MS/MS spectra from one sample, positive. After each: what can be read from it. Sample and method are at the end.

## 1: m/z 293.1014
69.034 2
81.033 2
136.062 53
137.060 3
197.059 3
198.067 3
201.091 8 C13H13O2+ (loss of C2H4O4)
203.106 2
211.075 4 C14H11O2+ (loss of CH6O4)
213.091 6 C14H13O2+ (loss of CH4O4)
215.070 2
229.086 22 C14H13O3+ (loss of CH2O2 + H2O)
230.090 2
231.101 4 C14H15O3+ (loss of CH2O3)
239.070 7 C15H11O3+ (loss of 3 H2O)
243.065 2
247.096 2
257.080 100 C15H13O4+ (loss of 2 H2O)
258.084 8
275.091 34 C15H15O5+ (loss of H2O)
276.094 3
293.101 7 precursor
The ion is C15H17O6+. It comes off at 36 s.

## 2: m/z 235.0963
57.035 6
69.034 20 C4H5O+
73.029 7 C3H5O2+
83.050 7 C5H7O+
85.028 16 C4H5O2+
99.044 7 C5H7O2+
111.044 6 C6H7O2+
127.039 5 C6H7O3+
129.054 10 C6H9O3+
154.047 7
157.034 9
161.029 5
161.096 18 C11H13O+ (loss of C2H2O3)
174.066 9
175.075 31 C11H11O2+ (loss of C2H4O2)
184.058 7
185.059 18 C12H9O2+ (loss of CH6O2)
189.075 6
189.091 37 C12H13O2+ (loss of CH2O2)
191.070 21 C11H11O3+ (loss of C2H4O)
193.049 12 C10H9O4+ (loss of C3H6)
205.062 7
207.066 9 C11H11O4+ (loss of C2H4)
217.050 5
217.086 100 C13H13O3+ (loss of H2O)
218.088 7
223.066 9
235.096 64 precursor
Likely formula C13H14O4 ([M+H]+, ion C13H15O4+). It comes off at 19 s.

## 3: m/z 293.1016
69.033 3 C4H5O+
100.076 2
109.065 2
134.032 2
136.062 2
137.059 2
191.106 2 C12H15O2+
197.059 3 C13H9O2+ (loss of C2H8O4)
198.067 3
201.091 8 C13H13O2+ (loss of C2H4O4)
203.107 2 C13H15O2+ (loss of C2H2O4)
211.075 4 C14H11O2+ (loss of CH6O4)
213.091 5 C14H13O2+ (loss of CH4O4)
215.070 2 C13H11O3+ (loss of C2H6O3)
229.086 23 C14H13O3+ (loss of CH2O2 + H2O)
231.101 4 C14H15O3+ (loss of CH2O3)
239.070 6 C15H11O3+ (loss of 3 H2O)
243.064 2
247.097 3
257.080 100 C15H13O4+ (loss of 2 H2O)
258.084 9
275.091 36 C15H15O5+ (loss of H2O)
275.200 2
276.094 3
293.104 4 precursor
Level 2: Altenuene | C15H16O6 | [M+H]+ | COc1cc(O)c2c(c1)C1=CC(O)C(O)CC1(C)OC2=O. It comes off at 26 s.

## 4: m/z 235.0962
74.060 6
81.070 6 C6H9+
95.085 6 C7H11+
102.055 4
109.028 8 C6H5O2+
119.085 4
120.081 6
129.070 5 C10H9+
133.100 4 C10H13+
147.117 4
161.060 4 C10H9O2+ (loss of C3H6O2)
161.096 18 C11H13O+ (loss of C2H2O3)
172.097 21
174.067 10 C11H10O2+•
175.075 31 C11H11O2+ (loss of C2H4O2)
179.106 4 C11H15O2+ (loss of C2O2)
185.060 16 C12H9O2+ (loss of CH6O2)
189.091 38 C12H13O2+ (loss of CH2O2)
189.126 4
189.164 5
191.070 22 C11H11O3+ (loss of C2H4O)
193.049 14 C10H9O4+ (loss of C3H6)
194.081 8
207.065 10 C11H11O4+ (loss of C2H4)
217.050 6
217.086 100 C13H13O3+ (loss of H2O)
218.089 6
235.095 66 precursor
Likely formula C13H14O4 ([M+H]+, ion C13H15O4+). It comes off at 41 s.

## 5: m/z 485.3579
81.070 3
84.081 8 C5H10N+
102.091 100 C5H12NO+
123.117 10 C9H15+
128.107 7 C7H14NO+
162.076 3
184.169 71 C11H22NO+
202.107 8 C9H16NO4+
302.195 15 C15H28NO5+
385.269 11 C20H37N2O5+
485.358 85 precursor
Likely formula C26H48N2O6 ([M+H]+, ion C26H49N2O6+). It comes off at 50 s.
Chance of each structure for C26H48N2O6 [M+H]+: CC1(C)CC(OC(=O)CCC(=O)OC2CC(C)(C)N(CCO)C(C)(C)C2)CC(C)(C)N1CCO (49%); CCON1C(C)(C)CC(OC(=O)CCC(=O)OC2CC(C)(C)N(OCC)C(C)(C)C2)CC1(C)C (5%); not listed (46%)

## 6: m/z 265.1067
67.054 6 C5H7+
69.070 9 C5H9+
81.070 12 C6H9+
83.049 11 C5H7O+
83.085 6 C6H11+
95.085 13 C7H11+
97.028 6 C5H5O2+
97.101 5 C7H13+
109.101 6 C8H13+
120.057 13 C8H8O+•
121.101 7
123.117 5
127.039 5 C6H7O3+
135.117 5 C10H15+
137.023 7 C7H5O3+
139.039 39 C7H7O3+
139.075 8 C8H11O2+
149.032 6
156.982 5
167.070 8 C9H11O3+ (loss of C5H6O2)
168.078 100 C9H12O3+•
191.070 5 C11H11O3+ (loss of C3H6O2)
203.106 39 C13H15O2+ (loss of CH2O3)
219.016 5
219.065 5 C12H11O4+ (loss of C2H6O)
247.095 11 C14H15O4+ (loss of H2O)
247.241 6
265.106 78 precursor
The ion is C14H17O5+. It comes off at 27 s.

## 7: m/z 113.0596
53.002 1
55.055 1
57.034 4 C3H5O+ (loss of C3H4O)
57.070 2 C4H9+ (loss of C2O2)
65.039 1
67.054 22 C5H7+ (loss of CH2O2)
68.049 16
69.033 50 C4H5O+ (loss of C2H4O)
69.070 4 C5H9+ (loss of CO2)
70.029 14
70.065 3
71.049 13 C4H7O+ (loss of C2H2O)
72.081 3
72.937 7
79.054 4
84.044 1
85.065 7 C5H9O+ (loss of CO)
86.060 2
90.948 4
95.013 9
95.023 1
95.049 18 C6H7O+ (loss of H2O)
95.085 3
96.008 8
96.081 6
97.065 1
108.958 1
113.059 100 precursor
The ion is C6H9O2+. It comes off at 47 s.
Chance of each structure for C6H10O3 [M+H-H2O]+: (Hydroxyethyl)methacrylate, C=C(C)C(=O)OCCO (14%); not listed (86%)

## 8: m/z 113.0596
53.002 2
55.018 1
57.034 3 C3H5O+ (loss of C3H4O)
67.054 18 C5H7+ (loss of CH2O2)
68.050 31
69.033 55 C4H5O+ (loss of C2H4O)
69.070 5 C5H9+ (loss of CO2)
70.029 19
70.065 4
71.049 16 C4H7O+ (loss of C2H2O)
72.081 2
72.937 6
79.054 4
84.044 1
84.081 1
85.065 6 C5H9O+ (loss of CO)
86.060 2
90.948 4
94.029 2
95.013 2
95.024 1
95.049 13 C6H7O+ (loss of H2O)
95.085 3
96.008 11
96.044 1
96.081 7
97.065 1
113.060 100 precursor
The ion is C6H9O2+. It comes off at 36 s.
Chance of each structure for C6H10O3 [M+H-H2O]+: (Hydroxyethyl)methacrylate, C=C(C)C(=O)OCCO (14%); not listed (86%)

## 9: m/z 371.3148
55.055 13 C4H7+
57.070 26 C4H9+
69.070 2
71.085 37 C5H11+
83.049 11 C5H7O+
95.085 3
97.101 7
101.060 80 C5H9O2+
102.063 2
102.092 2
111.044 76 C6H7O2+
129.054 100 C6H9O3+
130.058 2
147.065 96 C6H11O4+
Neutral formula C22H42O4 ([M+H]+); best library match Di(2-ethylhexyl) adipate, SMILES CCCCC(CC)COC(=O)CCCCC(=O)OCC(CC)CCCC. It comes off at 49 s.

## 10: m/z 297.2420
57.070 21 C4H9+
67.054 47 C5H7+
69.034 26 C4H5O+
69.070 35 C5H9+
71.085 58 C5H11+
81.070 84 C6H9+
83.085 34 C6H11+
93.070 23 C7H9+
95.085 84 C7H11+
97.101 28 C7H13+
99.080 67 C6H11O+
107.086 31 C8H11+
109.101 55 C8H13+
121.101 37
123.117 32 C9H15+
123.955 23
135.117 36 C10H15+
136.062 28
147.117 25 C11H15+
163.148 27 C12H19+
166.072 54
187.054 57
191.981 29
207.052 23
208.059 23
255.016 27
261.220 32 C18H29O+ (loss of 2 H2O)
279.232 100 C18H31O2+ (loss of H2O)
The ion is C18H33O3+. It comes off at 20 s.

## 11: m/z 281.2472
55.055 39 C4H7+
57.070 32 C4H9+
67.054 34 C5H7+
69.070 100 C5H9+
71.085 25 C5H11+
81.070 69 C6H9+
83.085 95 C6H11+
90.977 18
93.070 25 C7H9+
95.085 64 C7H11+
97.101 82 C7H13+
105.070 19 C8H9+
107.085 25 C8H11+
109.101 53 C8H13+
111.117 40 C8H15+
119.085 21 C9H11+
121.101 30
123.117 22 C9H15+
133.101 42 C10H13+
135.117 22 C10H15+
147.117 31 C11H15+
149.132 17 C11H17+
161.132 30
163.148 16 C12H19+
175.148 22
235.122 57
245.226 59 C18H29+ (loss of 2 H2O)
263.237 38 C18H31O+ (loss of H2O)
The ion is C18H33O2+. It comes off at 13 s.

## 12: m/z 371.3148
55.054 10 C4H7+
57.070 22 C4H9+
71.086 32 C5H11+
83.049 8 C5H7O+
95.085 3
97.101 5
101.060 69 C5H9O2+
111.044 58 C6H7O2+
129.054 94 C6H9O3+
130.059 2
147.065 100 C6H11O4+
[M+H]+ of Di(2-ethylhexyl) adipate (C22H42O4); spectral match. C(=O)(CCCCC(=O)OCC(CC)CCCC)OCC(CC)CCCC. It comes off at 38 s.

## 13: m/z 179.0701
56.965 30
57.070 9
58.065 10
79.054 10 C6H7+
81.070 8 C6H9+ (loss of C4H2O3)
91.054 13 C7H7+ (loss of C3H4O3)
95.049 50 C6H7O+ (loss of C4H4O2)
97.991 9
105.070 40 C8H9+ (loss of C2H2O3)
107.049 13 C7H7O+ (loss of C3H4O2)
109.028 13 C6H5O2+ (loss of C4H6O)
109.065 8 C7H9O+ (loss of C3H2O2)
110.012 8
115.004 11
116.002 9
119.049 32 C8H7O+ (loss of C2H4O2)
120.044 40
123.044 7 C7H7O2+ (loss of C3H4O)
124.010 20
133.065 50 C9H9O+ (loss of CH2O2)
133.101 9
135.044 22 C8H7O2+ (loss of C2H4O)
137.060 19 C8H9O2+ (loss of C2H2O)
138.055 36
151.075 14 C9H11O2+ (loss of CO)
160.075 7
161.059 86 C10H9O2+ (loss of H2O)
179.070 100 precursor
Likely formula C10H10O3 ([M+H]+, ion C10H11O3+). It comes off at 36 s.

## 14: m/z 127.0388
53.039 2 C4H5+ (loss of C2H2O3)
55.054 1
57.034 1
67.018 1
67.054 1
71.049 2 C4H7O+ (loss of C2O2)
81.033 15 C5H5O+ (loss of CH2O2)
81.070 4
82.037 1
82.065 1
85.028 1 C4H5O2+ (loss of C2H2O)
85.051 1
85.065 1
99.044 5 C5H7O2+ (loss of CO)
100.076 1
109.028 13 C6H5O2+ (loss of H2O)
109.065 1
110.032 1
127.039 100 precursor
The ion is C6H7O3+. It comes off at 47 s.

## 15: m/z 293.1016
69.033 3 C4H5O+
81.070 3
95.085 2
109.065 3
137.060 4
197.059 4 C13H9O2+ (loss of C2H8O4)
198.067 4
201.091 8 C13H13O2+ (loss of C2H4O4)
203.106 3 C13H15O2+ (loss of C2H2O4)
211.075 4 C14H11O2+ (loss of CH6O4)
213.091 6 C14H13O2+ (loss of CH4O4)
215.070 3 C13H11O3+ (loss of C2H6O3)
225.054 2 C14H9O3+ (loss of CH8O3)
229.086 25 C14H13O3+ (loss of CH2O2 + H2O)
230.089 3
231.101 5 C14H15O3+ (loss of CH2O3)
239.070 9 C15H11O3+ (loss of 3 H2O)
243.064 3
247.096 3
257.080 100 C15H13O4+ (loss of 2 H2O)
258.084 8
275.091 31 C15H15O5+ (loss of H2O)
275.200 3
276.094 3
293.101 3 precursor
[M+H]+ of Altenuene (C15H16O6); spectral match. COc1cc(O)c2c(c1)C1=CC(O)C(O)CC1(C)OC2=O. It comes off at 4 s.

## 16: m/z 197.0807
81.070 26 C6H9+
83.013 4 C4H3O2+
95.085 4 C7H11+
97.028 7 C5H5O2+
100.039 4
105.070 5 C8H9+ (loss of C2H4O4)
109.065 29 C7H9O+ (loss of C3H4O3)
111.080 8 C7H11O+ (loss of C3H2O3)
115.039 7 C5H7O3+ (loss of C5H6O)
124.039 3
125.023 26 C6H5O3+ (loss of C4H8O)
125.059 16 C7H9O2+ (loss of C3H4O2)
133.065 8 C9H9O+ (loss of CH2O2 + H2O)
135.080 5 C9H11O+ (loss of CH2O3)
137.059 73 C8H9O2+ (loss of C2H4O2)
138.091 4
139.039 16 C7H7O3+ (loss of C3H6O)
139.075 13 C8H11O2+ (loss of C2H2O2)
142.050 21
151.075 9 C9H11O2+ (loss of CH2O2)
153.091 48 C9H13O2+ (loss of CO2)
156.102 5
171.101 4
178.086 4
179.070 5 C10H11O3+ (loss of H2O)
180.102 15
181.086 24
197.080 100 precursor
Likely formula C10H12O4 ([M+H]+, ion C10H13O4+). It comes off at 36 s.

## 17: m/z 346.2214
62.060 5 C2H8NO+
81.070 8 C6H9+
102.091 100 C5H12NO+
109.101 3
123.045 3
123.117 25 C9H15+
128.107 4 C7H14NO+
136.076 3
139.084 8
145.049 5 C6H9O4+
184.170 3
329.210 3
346.221 64 precursor
Likely formula C17H31NO6 ([M+H]+, ion C17H32NO6+). It comes off at 50 s.
Chance of each structure for C17H31NO6 [M+H]+: CC1(C)CC(OC(=O)CCC(=O)OCCO)CC(C)(C)N1CCO (in silico) (16%); CC1(C)CC(OCCOC(=O)CCC(=O)O)CC(C)(C)N1CCO (in silico) (5%); not listed (79%)

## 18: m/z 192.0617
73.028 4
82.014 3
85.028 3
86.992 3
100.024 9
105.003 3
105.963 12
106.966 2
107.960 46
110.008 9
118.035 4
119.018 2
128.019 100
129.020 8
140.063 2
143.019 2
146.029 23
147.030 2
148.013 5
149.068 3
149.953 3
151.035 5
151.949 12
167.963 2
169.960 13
Unknown. It comes off at 14 s.

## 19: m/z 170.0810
107.960 9
126.055 3
128.951 5
134.060 14 C8H8NO+ (loss of 2 H2O)
146.961 4
152.070 100 C8H10NO2+ (loss of H2O)
153.074 5
170.081 49 precursor
Likely formula C8H11NO3 ([M+H]+, ion C8H12NO3+). It comes off at 21 s.
Chance of each structure for C8H11NO3 [M+H]+: pyridoxine, Cc1ncc(CO)c(CO)c1O (39%); not listed (61%)

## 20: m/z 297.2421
55.054 25 C4H7+
57.070 91 C4H9+
67.054 49 C5H7+
69.070 51 C5H9+
71.086 100 C5H11+
79.054 17 C6H7+
81.070 88 C6H9+
83.085 44 C6H11+
85.101 36 C6H13+
89.060 15
93.070 24 C7H9+
95.085 92 C7H11+
97.065 14 C6H9O+
97.101 43 C7H13+
99.080 46 C6H11O+
107.085 30 C8H11+
109.101 51 C8H13+
121.101 31
123.117 21 C9H15+
125.096 24 C8H13O+
135.117 25 C10H15+
137.132 15 C10H17+
147.117 20 C11H15+
149.132 15 C11H17+
163.148 13 C12H19+
257.247 56
261.220 23 C18H29O+ (loss of 2 H2O)
279.232 66 C18H31O2+ (loss of H2O)
The ion is C18H33O3+. Possibly formed in the source. It comes off at 8 s.

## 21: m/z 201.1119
67.054 11 C5H7+
71.049 10 C4H7O+
79.054 43 C6H7+
81.033 47 C5H5O+
81.070 13 C6H9+
93.070 35 C7H9+
95.085 18 C7H11+
97.065 9 C6H9O+
102.091 13
109.101 20 C8H13+ (loss of C2H4O4)
114.055 12
119.085 36 C9H11+ (loss of CH6O4)
121.065 11 C8H9O+ (loss of C2H8O3)
121.101 28
123.044 21 C7H7O2+ (loss of C3H10O2)
123.080 10 C8H11O+ (loss of C2H6O3)
131.974 10
137.096 35 C9H13O+ (loss of CH2O2 + H2O)
139.073 15
141.055 10 C7H9O3+ (loss of C3H8O)
142.050 20
147.080 31 C10H11O+ (loss of 3 H2O)
158.053 15
164.090 15
165.091 100 C10H13O2+ (loss of 2 H2O)
183.078 13
183.102 66 C10H15O3+ (loss of H2O)
201.112 61 precursor
The ion is C10H17O4+. It comes off at 29 s.

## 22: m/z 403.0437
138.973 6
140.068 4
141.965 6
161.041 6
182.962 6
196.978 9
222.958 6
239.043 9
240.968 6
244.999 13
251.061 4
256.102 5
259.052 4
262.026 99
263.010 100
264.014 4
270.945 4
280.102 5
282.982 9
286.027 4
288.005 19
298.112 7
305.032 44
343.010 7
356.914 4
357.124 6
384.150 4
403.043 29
No confident match or formula. It comes off at 19 s.

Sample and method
Species: Alternaria
Instrument: Q Exactive
Study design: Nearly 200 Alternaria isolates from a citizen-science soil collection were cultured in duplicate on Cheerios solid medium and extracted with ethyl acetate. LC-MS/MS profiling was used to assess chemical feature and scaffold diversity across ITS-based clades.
Time: 3 weeks
Method: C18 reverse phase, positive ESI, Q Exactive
Extract: ethyl acetate
Material: fungal culture extract
Title: Chemical and Genetic Fungal Diversity
Accession: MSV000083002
